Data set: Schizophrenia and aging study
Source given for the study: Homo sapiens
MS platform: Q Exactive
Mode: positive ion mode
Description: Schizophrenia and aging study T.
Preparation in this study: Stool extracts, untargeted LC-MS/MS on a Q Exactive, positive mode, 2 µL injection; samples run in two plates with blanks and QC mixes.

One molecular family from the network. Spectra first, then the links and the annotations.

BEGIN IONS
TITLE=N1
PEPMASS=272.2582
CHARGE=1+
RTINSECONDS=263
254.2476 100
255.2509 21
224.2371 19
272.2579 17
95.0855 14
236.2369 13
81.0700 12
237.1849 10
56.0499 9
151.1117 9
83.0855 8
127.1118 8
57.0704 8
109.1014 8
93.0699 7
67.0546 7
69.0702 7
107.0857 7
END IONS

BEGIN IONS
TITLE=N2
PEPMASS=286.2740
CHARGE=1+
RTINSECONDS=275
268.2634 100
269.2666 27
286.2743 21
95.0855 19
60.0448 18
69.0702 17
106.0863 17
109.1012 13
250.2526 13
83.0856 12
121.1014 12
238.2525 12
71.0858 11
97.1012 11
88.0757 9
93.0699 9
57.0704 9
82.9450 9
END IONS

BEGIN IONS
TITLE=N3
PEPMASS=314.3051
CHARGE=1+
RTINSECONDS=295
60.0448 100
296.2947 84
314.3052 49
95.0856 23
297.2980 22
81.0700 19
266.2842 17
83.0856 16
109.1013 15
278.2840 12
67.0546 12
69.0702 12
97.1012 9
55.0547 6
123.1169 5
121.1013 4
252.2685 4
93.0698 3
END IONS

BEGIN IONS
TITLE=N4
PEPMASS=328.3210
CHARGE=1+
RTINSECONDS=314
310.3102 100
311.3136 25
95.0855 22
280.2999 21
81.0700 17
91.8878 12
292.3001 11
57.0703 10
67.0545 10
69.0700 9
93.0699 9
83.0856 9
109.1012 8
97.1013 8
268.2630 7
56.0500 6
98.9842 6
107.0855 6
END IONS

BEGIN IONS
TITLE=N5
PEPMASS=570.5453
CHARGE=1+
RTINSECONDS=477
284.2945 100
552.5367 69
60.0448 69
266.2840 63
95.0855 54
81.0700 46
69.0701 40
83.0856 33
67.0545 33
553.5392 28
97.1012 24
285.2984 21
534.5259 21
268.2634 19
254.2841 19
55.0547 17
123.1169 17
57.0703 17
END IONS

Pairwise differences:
N5 - N3: 256.2401 (+C16H32O2)
N4 - N3: 14.0158 (+CH2)
N3 - N2: 28.0311 (+C2H4)
N4 - N1: 56.0627 (+C4H8)

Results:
N5: Fragments: 552.5367 C35H70NO3+, 284.2945 C18H38NO+, 266.2840 C18H36N+, 95.0855 C7H11+, 81.0700 C6H9+, 60.0448 C2H6NO+. Ion C35H72NO4+, likely [M+H]+ of C35H71NO4; structure open. Likely class: Sphingolipids. (p = 0.98)
N3: Ion C19H40NO2+, likely [M+H]+ of C19H39NO2; structure open.
N4: Ion C20H42NO2+, likely [M+H]+ of C20H41NO2; structure open. Likely class: Organooxygen compounds.
N2: Assigned ions: 268.2634 C17H34NO+, 95.0855 C7H11+, 60.0448 C2H6NO+. Ion C17H36NO2+, likely [M+H]+ of C17H35NO2; structure open. (p = 0.82)
N1: Ion C16H34NO2+, likely [M+H]+ of C16H33NO2; structure open.
